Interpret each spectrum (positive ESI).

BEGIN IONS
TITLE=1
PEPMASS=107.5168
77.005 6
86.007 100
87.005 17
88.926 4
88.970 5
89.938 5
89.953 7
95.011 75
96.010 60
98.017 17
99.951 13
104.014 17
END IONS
Unassigned. Observed at 10.2 min.

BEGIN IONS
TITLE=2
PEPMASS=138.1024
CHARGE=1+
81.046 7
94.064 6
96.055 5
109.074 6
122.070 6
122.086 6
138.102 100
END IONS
C7H12N3+; most likely C7H11N3 as [M+H]+. No structure assigned. (p = 0.96). Observed at 10.0 min.
Fragment ions: 138.102 = C7H12N3+ precursor | 122.070 = C6H8N3+ loss of CH4 | 109.074 = C6H9N2+ loss of CH3N | 96.055 = C4H6N3+ loss of C3H6 | 94.064 = C6H8N+ loss of CH4N2 | 81.046 = C4H5N2+ loss of C3H7N
Ranked candidates for C7H11N3 [M+H]+: 5-propan-2-ylpyrimidin-2-amine, CC(C)c1cnc(N)nc1, p=0.14 | (2-ethylpyrimidin-4-yl)methanamine, CCc1nccc(CN)n1, p=0.05 | 5-(cyclopropylmethyl)-1H-imidazol-4-amine, Nc1nc[nH]c1CC1CC1, p=0.03 | none of these, p=0.78

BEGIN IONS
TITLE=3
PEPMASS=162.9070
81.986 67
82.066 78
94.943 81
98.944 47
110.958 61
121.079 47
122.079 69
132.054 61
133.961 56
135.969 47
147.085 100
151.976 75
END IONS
No annotation. Observed at 8.5 min.

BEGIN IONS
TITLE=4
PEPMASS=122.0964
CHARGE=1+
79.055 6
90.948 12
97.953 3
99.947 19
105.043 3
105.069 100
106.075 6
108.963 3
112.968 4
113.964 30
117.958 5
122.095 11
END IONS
The ion is C8H12N+. (p = 0.98). Observed at 10.3 min.
Fragment ions: 122.095 = C8H12N+ precursor | 105.069 = C8H9+ loss of NH3 | 79.055 = C6H7+ loss of C2H5N

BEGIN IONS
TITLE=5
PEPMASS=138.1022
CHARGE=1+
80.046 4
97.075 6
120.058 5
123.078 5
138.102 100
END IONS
The ion is C7H12N3+. (p = 0.99). Observed at 9.9 min.
Fragment ions: 138.102 = C7H12N3+ precursor | 97.075 = C5H9N2+ loss of C2H3N

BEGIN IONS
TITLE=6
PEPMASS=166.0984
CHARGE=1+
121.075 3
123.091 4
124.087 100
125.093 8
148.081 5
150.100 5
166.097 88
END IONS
C8H12N3O+; most likely C8H11N3O as [M+H]+. No structure assigned. (p = 0.96). Observed at 9.5 min.
Fragment ions: 166.097 = C8H12N3O+ precursor | 124.087 = C6H10N3+ loss of C2H2O | 123.091 = C7H11N2+ loss of HNCO
Ranked candidates for C8H11N3O [M+H]+: N-(4,6-dimethylpyrimidin-2-yl)acetamide, CC(=O)Nc1nc(C)cc(C)n1, p=0.05 | N-(2,5-dimethylpyrimidin-4-yl)acetamide, CC(=O)Nc1nc(C)ncc1C (in silico), p=0.05 | none of these, p=0.90

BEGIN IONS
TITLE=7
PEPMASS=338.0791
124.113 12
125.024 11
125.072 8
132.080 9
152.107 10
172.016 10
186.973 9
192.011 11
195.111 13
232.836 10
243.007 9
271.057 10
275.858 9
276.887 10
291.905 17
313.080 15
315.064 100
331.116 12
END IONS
Not annotated. Observed at 10.5 min.

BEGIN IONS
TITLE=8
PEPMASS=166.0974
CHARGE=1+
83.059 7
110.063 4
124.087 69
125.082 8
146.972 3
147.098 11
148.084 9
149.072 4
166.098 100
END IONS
C8H12N3O+; most likely C8H11N3O as [M+H]+. No structure assigned. (p = 0.85). Observed at 7.9 min.
Fragment ions: 166.098 = C8H12N3O+ precursor | 149.072 = C8H9N2O+ loss of NH3 | 124.087 = C6H10N3+ loss of C2H2O | 83.059 = C4H7N2+ loss of C4H5NO
Ranked candidates for C8H11N3O [M+H]+: N-(2,5-dimethylpyrimidin-4-yl)acetamide, CC(=O)Nc1nc(C)ncc1C (in silico), p=0.09 | CC(=O)Nc1cnc(C)nc1C (in silico), p=0.04 | CC(=O)Nc1nc(C)cnc1C (in silico), p=0.04 | none of these, p=0.83

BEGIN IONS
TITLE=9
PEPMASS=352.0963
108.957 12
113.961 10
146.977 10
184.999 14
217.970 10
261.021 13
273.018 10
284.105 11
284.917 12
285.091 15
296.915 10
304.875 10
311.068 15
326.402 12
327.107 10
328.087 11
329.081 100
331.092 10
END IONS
No confident match or formula. Observed at 10.5 min.

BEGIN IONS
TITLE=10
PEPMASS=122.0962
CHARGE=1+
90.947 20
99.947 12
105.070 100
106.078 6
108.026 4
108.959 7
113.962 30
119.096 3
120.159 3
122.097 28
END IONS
The ion is C8H12N+. Class: Benzene and substituted derivatives. (p = 0.98). Observed at 10.3 min.
Fragment ions: 122.097 = C8H12N+ precursor | 105.070 = C8H9+ loss of NH3

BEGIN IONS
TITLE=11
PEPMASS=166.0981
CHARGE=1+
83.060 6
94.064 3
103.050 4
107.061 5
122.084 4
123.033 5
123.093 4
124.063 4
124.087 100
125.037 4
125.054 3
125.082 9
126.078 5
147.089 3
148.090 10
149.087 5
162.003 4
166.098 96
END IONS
C8H12N3O+; most likely C8H11N3O as [M+H]+. No structure assigned. (p = 0.97). Observed at 8.5 min.
Fragment ions: 166.098 = C8H12N3O+ precursor | 124.087 = C6H10N3+ loss of C2H2O | 107.061 = C6H7N2+ loss of C2H5NO | 83.060 = C4H7N2+ loss of C4H5NO

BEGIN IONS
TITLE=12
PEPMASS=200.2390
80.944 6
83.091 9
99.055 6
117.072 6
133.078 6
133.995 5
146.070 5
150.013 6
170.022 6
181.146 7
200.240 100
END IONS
No annotation. Observed at 9.2 min.

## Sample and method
Study organism: Escherichia coli
Acquired on: maXis 4G
Study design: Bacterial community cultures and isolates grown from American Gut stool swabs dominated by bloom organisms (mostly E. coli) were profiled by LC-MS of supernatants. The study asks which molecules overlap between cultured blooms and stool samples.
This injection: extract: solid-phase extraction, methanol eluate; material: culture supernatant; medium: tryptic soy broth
Data set: AMG Bloom Attack
Repository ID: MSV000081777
